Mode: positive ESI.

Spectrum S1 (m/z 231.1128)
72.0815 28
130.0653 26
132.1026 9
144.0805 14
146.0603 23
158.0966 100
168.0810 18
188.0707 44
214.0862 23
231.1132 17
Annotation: [M+H]+ of Tetrahydroharman-3-carboxylic acid (C13H14N2O2); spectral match. CC1NC(C(=O)O)Cc2c1[nH]c1ccccc21. RT 1.9 min.
Peaks: 231.1132 = C13H15N2O2+ precursor; 214.0862 = C13H12NO2+ loss of NH3; 188.0707 = C11H10NO2+ loss of C2H5N; 168.0810 = C12H10N+ loss of CH5NO2; 158.0966 = C11H12N+ loss of C2H3NO2; 146.0603 = C9H8NO+ loss of C4H7NO; 144.0805 = C10H10N+ loss of C3H5NO2; 130.0653 = C9H8N+ indolylmethyl (quinolinium)

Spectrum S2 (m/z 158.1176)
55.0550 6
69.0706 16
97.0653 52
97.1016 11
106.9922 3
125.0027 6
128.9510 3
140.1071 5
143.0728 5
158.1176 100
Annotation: Composition C8H16NO2+; not identified further. Estimated probability 1.00. RT 1.9 min.
Peaks: 158.1176 = C8H16NO2+ precursor; 140.1071 = C8H14NO+ loss of H2O; 97.1016 = C7H13+ loss of CH3NO2; 97.0653 = C6H9O+ loss of C2H7NO; 69.0706 = C5H9+ loss of C3H7NO2; 55.0550 = C4H7+

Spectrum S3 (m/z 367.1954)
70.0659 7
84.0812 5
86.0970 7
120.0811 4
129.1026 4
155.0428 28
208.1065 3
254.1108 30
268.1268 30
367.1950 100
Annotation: Likely formula C15H28N4O5 ([M+Na]+, ion C15H28N4NaO5+). Estimated probability 0.97. RT 1.9 min.
Peaks: 367.1950 = C15H28N4NaO5+ precursor; 268.1268 = C10H19N3NaO4+ loss of C5H9NO; 254.1108 = C9H17N3NaO4+; 208.1065 = C8H15N3NaO2+; 155.0428 = C4H8N2NaO3+; 129.1026 = C6H13N2O+; 120.0811 = C8H10N+; 86.0970 = C5H12N+; 84.0812 = C5H10N+; 70.0659 = C4H8N+

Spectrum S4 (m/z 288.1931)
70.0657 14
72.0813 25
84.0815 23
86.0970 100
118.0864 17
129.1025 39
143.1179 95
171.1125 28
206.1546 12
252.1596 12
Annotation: Likely formula C13H25N3O4 ([M+H]+, ion C13H26N3O4+). Estimated probability 0.95. RT 2.0 min.
Peaks: 171.1125 = C8H15N2O2+; 143.1179 = C7H15N2O+; 129.1025 = C6H13N2O+; 118.0864 = C5H12NO2+; 86.0970 = C5H12N+; 84.0815 = C5H10N+; 72.0813 = C4H10N+; 70.0657 = C4H8N+
Ranked candidates for C13H25N3O4 [M+H]+: 23% Gly-Ile-Val, CCC(C)C(NC(=O)CN)C(=O)NC(C(=O)O)C(C)C; 7% Gly-Leu-Val, CC(C)CC(NC(=O)CN)C(=O)NC(C(=O)O)C(C)C; 70% not listed

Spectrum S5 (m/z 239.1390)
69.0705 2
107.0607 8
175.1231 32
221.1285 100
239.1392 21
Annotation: Likely formula C12H18N2O3 ([M+H]+, ion C12H19N2O3+). Class: Carboxylic acids and derivatives. Estimated probability 0.96. RT 2.0 min.
Peaks: 239.1392 = C12H19N2O3+ precursor; 221.1285 = C12H17N2O2+ loss of H2O; 175.1231 = C11H15N2+ loss of CH2O2 + H2O; 107.0607 = C6H7N2+

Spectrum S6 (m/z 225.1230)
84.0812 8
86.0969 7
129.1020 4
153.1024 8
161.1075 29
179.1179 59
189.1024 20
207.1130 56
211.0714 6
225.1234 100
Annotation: Composition C11H17N2O3+; not identified further. Estimated probability 0.99. RT 2.0 min.
Peaks: 225.1234 = C11H17N2O3+ precursor; 207.1130 = C11H15N2O2+ loss of H2O; 189.1024 = C11H13N2O+ loss of 2 H2O; 179.1179 = C10H15N2O+ loss of CH2O2; 161.1075 = C10H13N2+ loss of CH2O2 + H2O; 153.1024 = C8H13N2O+ loss of C3H4O2; 129.1020 = C6H13N2O+ loss of C5H4O2; 86.0969 = C5H12N+; 84.0812 = C5H10N+

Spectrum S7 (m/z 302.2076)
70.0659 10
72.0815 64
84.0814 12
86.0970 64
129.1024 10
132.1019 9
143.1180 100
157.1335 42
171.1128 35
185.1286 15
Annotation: Likely formula C14H27N3O4 ([M+H]+, ion C14H28N3O4+). Estimated probability 0.99. RT 2.0 min.
Peaks: 185.1286 = C9H17N2O2+; 171.1128 = C8H15N2O2+; 157.1335 = C8H17N2O+; 143.1180 = C7H15N2O+; 132.1019 = C6H14NO2+; 129.1024 = C6H13N2O+; 86.0970 = C5H12N+; 84.0814 = C5H10N+; 72.0815 = C4H10N+; 70.0659 = C4H8N+
Ranked candidates for C14H27N3O4 [M+H]+: 18% Ala-Val-Ile, CCC(C)C(NC(=O)C(NC(=O)C(C)N)C(C)C)C(=O)O; 12% Ala-Val-Leu, CC(C)CC(NC(=O)C(NC(=O)C(C)N)C(C)C)C(=O)O; 70% not listed

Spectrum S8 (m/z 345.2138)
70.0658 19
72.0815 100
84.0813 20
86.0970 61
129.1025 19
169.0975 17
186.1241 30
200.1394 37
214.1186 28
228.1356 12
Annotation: Likely formula C15H28N4O5 ([M+H]+, ion C15H29N4O5+). Estimated probability 0.90. RT 2.1 min.
Peaks: 228.1356 = C10H18N3O3+; 214.1186 = C9H16N3O3+; 200.1394 = C9H18N3O2+; 186.1241 = C8H16N3O2+; 169.0975 = C8H13N2O2+; 129.1025 = C6H13N2O+; 86.0970 = C5H12N+; 84.0813 = C5H10N+; 72.0815 = C4H10N+; 70.0658 = C4H8N+
Ranked candidates for C15H28N4O5 [M+H]+: 17% Val-Asn-Ile, CCC(C)C(NC(=O)C(CC(N)=O)NC(=O)C(N)C(C)C)C(=O)O; 14% Val-Asn-Leu, CC(C)CC(NC(=O)C(CC(N)=O)NC(=O)C(N)C(C)C)C(=O)O; 69% not listed

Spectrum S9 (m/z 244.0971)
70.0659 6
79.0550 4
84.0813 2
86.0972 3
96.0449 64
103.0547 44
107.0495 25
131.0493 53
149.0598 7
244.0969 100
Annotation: Composition C14H14NO3+; not identified further. Estimated probability 0.94. RT 2.1 min.
Peaks: 244.0969 = C14H14NO3+ precursor; 149.0598 = C9H9O2+ loss of C5H5NO; 131.0493 = C9H7O+; 107.0495 = C7H7O+; 103.0547 = C8H7+; 96.0449 = C5H6NO+; 79.0550 = C6H7+; 70.0659 = C4H8N+
Ranked candidates for C14H14NO3 [M]+: 30% 2-(3-hydroxypyridin-1-ium-1-yl)-3-phenylpropanoate, O=C(O)C(Cc1ccccc1)[n+]1cccc(O)c1; 70% not listed

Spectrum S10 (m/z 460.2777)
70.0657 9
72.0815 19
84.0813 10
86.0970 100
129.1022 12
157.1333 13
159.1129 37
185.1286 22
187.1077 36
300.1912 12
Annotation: Likely formula C20H37N5O7 ([M+H]+, ion C20H38N5O7+). Estimated probability 0.95. RT 2.1 min.
Peaks: 187.1077 = C8H15N2O3+; 185.1286 = C9H17N2O2+; 159.1129 = C7H15N2O2+; 157.1333 = C8H17N2O+; 129.1022 = C6H13N2O+; 86.0970 = C5H12N+; 84.0813 = C5H10N+; 72.0815 = C4H10N+; 70.0657 = C4H8N+
Ranked candidates for C20H37N5O7 [M+H]+: 11% CCC(C)C(NC(=O)C(NC(=O)C(N)CO)C(C)C)C(=O)NC(C)C(=O)NC(C)C(=O)O (in silico); 89% not listed

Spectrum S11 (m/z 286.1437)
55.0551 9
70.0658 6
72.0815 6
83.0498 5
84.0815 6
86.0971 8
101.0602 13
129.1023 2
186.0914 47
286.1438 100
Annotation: Composition C17H20NO3+; not identified further. Estimated probability 1.00. RT 2.1 min.
Peaks: 286.1438 = C17H20NO3+ precursor; 186.0914 = C12H12NO+; 101.0602 = C5H9O2+; 86.0971 = C5H12N+; 84.0815 = C5H10N+; 83.0498 = C5H7O+; 72.0815 = C4H10N+; 70.0658 = C4H8N+; 55.0551 = C4H7+

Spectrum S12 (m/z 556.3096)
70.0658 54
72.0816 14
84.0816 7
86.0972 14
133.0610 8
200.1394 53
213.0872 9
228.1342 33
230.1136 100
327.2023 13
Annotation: Likely formula C24H41N7O8 ([M+H]+, ion C24H42N7O8+). Estimated probability 0.96. RT 2.1 min.
Peaks: 230.1136 = C9H16N3O4+; 228.1342 = C10H18N3O3+; 213.0872 = C9H13N2O4+; 200.1394 = C9H18N3O2+; 133.0610 = C4H9N2O3+; 86.0972 = C5H12N+; 84.0816 = C5H10N+; 72.0816 = C4H10N+; 70.0658 = C4H8N+
Ranked candidates for C24H41N7O8 [M+H]+: 12% CCC(C)C(NC(=O)C(N)CC(N)=O)C(=O)NC(C(=O)N1CCCC1C(=O)NC(CC(N)=O)C(=O)O)C(C)C (in silico); 3% CC(C)CC(NC(=O)C(N)CC(N)=O)C(=O)NC(C(=O)N1CCCC1C(=O)NC(CC(N)=O)C(=O)O)C(C)C (in silico); 85% not listed

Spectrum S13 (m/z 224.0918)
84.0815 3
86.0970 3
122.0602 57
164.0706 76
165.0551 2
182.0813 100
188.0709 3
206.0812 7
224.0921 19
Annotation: Likely formula C11H13NO4 ([M+H]+, ion C11H14NO4+). Estimated probability 0.97. RT 2.2 min.
Peaks: 224.0921 = C11H14NO4+ precursor; 206.0812 = C11H12NO3+ loss of H2O; 182.0813 = C9H12NO3+ loss of C2H2O; 164.0706 = C9H10NO2+ loss of C2H4O2; 122.0602 = C7H8NO+
Ranked candidates for C11H13NO4 [M+H]+: 26% 3-(3-acetamido-4-hydroxyphenyl)propanoic acid, CC(=O)Nc1cc(CCC(=O)O)ccc1O; 74% not listed

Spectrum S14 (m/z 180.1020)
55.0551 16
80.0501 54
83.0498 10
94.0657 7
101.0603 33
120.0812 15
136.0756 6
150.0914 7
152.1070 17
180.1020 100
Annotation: Likely formula C10H14NO2 ([M]+, ion C10H14NO2+). Estimated probability 0.84. RT 2.3 min.
Peaks: 180.1020 = C10H14NO2+ precursor; 152.1070 = C9H14NO+ loss of CO; 150.0914 = C9H12NO+ loss of CH2O; 136.0756 = C8H10NO+ loss of C2H4O; 120.0812 = C8H10N+ loss of C2H4O2; 101.0603 = C5H9O2+ loss of C5H5N; 94.0657 = C6H8N+ loss of C4H6O2; 83.0498 = C5H7O+ loss of C5H7NO; 80.0501 = C5H6N+; 55.0551 = C4H7+
Ranked candidates for C10H14NO2 [M]+: 52% carboxybutylpyridinium, O=C(O)CCCC[n+]1ccccc1; 48% not listed

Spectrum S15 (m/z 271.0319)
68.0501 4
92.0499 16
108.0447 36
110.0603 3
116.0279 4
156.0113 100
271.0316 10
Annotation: C9H10N4O2S2, seen as [M+H]+. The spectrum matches sulfamethizole, Cc1nnc(NS(=O)(=O)c2ccc(N)cc2)s1 (MSI level 2). RT 2.3 min.
Peaks: 271.0316 = C9H11N4O2S2+ precursor; 156.0113 = C6H6NO2S+; 116.0279 = C3H6N3S+; 110.0603 = C6H8NO+; 108.0447 = C6H6NO+; 92.0499 = C6H6N+; 68.0501 = C4H6N+

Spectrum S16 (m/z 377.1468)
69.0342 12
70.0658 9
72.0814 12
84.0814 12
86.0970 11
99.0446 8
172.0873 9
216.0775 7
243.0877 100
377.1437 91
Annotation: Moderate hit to Riboflavin, c1c(C)c(C)cc2nc3c(=O)[nH]c(=O)nc-3n(CC(O)C(O)C(O)CO)c12; C17H20N4O6 as [M+H]+. The formula is firmer than the structure. RT 2.3 min.
Peaks: 377.1437 = C17H21N4O6+ precursor; 216.0775 = C11H10N3O2+; 172.0873 = C10H10N3+; 99.0446 = C5H7O2+; 69.0342 = C4H5O+

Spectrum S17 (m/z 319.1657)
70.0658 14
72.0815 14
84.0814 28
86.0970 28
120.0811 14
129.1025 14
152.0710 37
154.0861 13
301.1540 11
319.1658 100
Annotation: Ion formula probably C17H23N2O4+. Estimated probability 0.57. RT 2.4 min.
Peaks: 319.1658 = C17H23N2O4+ precursor; 154.0861 = C8H12NO2+; 152.0710 = C8H10NO2+; 129.1025 = C6H13N2O+; 120.0811 = C8H10N+; 86.0970 = C5H12N+; 84.0814 = C5H10N+; 72.0815 = C4H10N+; 70.0658 = C4H8N+

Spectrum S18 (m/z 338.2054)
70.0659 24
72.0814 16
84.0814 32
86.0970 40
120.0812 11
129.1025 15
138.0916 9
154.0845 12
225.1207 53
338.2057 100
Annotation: Likely formula C15H29N3O4 ([M+Na]+, ion C15H29N3NaO4+). Estimated probability 0.94. RT 2.4 min.
Peaks: 338.2057 = C15H29N3NaO4+ precursor; 225.1207 = C9H18N2NaO3+; 154.0845 = C6H13NNaO2+; 138.0916 = C8H12NO+; 129.1025 = C6H13N2O+; 120.0812 = C8H10N+; 86.0970 = C5H12N+; 84.0814 = C5H10N+; 72.0814 = C4H10N+; 70.0659 = C4H8N+

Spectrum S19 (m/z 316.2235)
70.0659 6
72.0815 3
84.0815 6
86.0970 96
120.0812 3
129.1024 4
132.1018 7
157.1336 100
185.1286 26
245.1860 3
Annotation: Likely formula C15H29N3O4 ([M+H]+, ion C15H30N3O4+). Estimated probability 0.99. RT 2.4 min.
Peaks: 185.1286 = C9H17N2O2+; 157.1336 = C8H17N2O+; 132.1018 = C6H14NO2+; 86.0970 = C5H12N+; 84.0815 = C5H10N+; 70.0659 = C4H8N+
Ranked candidates for C15H29N3O4 [M+H]+: 8% Ala-Ile-Ile, CCC(C)C(NC(=O)C(NC(=O)C(C)N)C(C)CC)C(=O)O; 6% Ala-Ile-Leu, CCC(C)C(NC(=O)C(C)N)C(=O)NC(CC(C)C)C(=O)O; 5% Ala-Leu-Ile, CCC(C)C(NC(=O)C(CC(C)C)NC(=O)C(C)N)C(=O)O; 3% Ala-Leu-Leu, CC(C)CC(NC(=O)C(CC(C)C)NC(=O)C(C)N)C(=O)O; 78% not listed

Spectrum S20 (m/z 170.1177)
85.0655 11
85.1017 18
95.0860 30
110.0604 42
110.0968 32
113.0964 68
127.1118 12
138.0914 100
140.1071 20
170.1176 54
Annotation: Composition C9H16NO2+; not identified further. Estimated probability 1.00. RT 2.4 min.
Peaks: 170.1176 = C9H16NO2+ precursor; 140.1071 = C8H14NO+ loss of CH2O; 138.0914 = C8H12NO+ loss of CH4O; 127.1118 = C8H15O+ loss of HNCO; 113.0964 = C7H13O+ loss of C2H3NO; 110.0968 = C7H12N+ loss of C2H4O2; 110.0604 = C6H8NO+ loss of C3H8O; 95.0860 = C7H11+ loss of C2H5NO2; 85.1017 = C6H13+ loss of C3H3NO2; 85.0655 = C5H9O+ loss of C4H7NO

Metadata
Species: Homo sapiens
Instrument: Q Exactive
Study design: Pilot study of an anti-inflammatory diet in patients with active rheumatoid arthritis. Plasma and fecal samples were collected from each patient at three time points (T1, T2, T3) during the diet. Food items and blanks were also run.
Extract: methanol-water (1:1)
Time: visit T2
Clinical group: rheumatoid arthritis
Method: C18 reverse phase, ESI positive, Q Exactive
Treatment: anti-inflammatory diet
Material: feces
Study: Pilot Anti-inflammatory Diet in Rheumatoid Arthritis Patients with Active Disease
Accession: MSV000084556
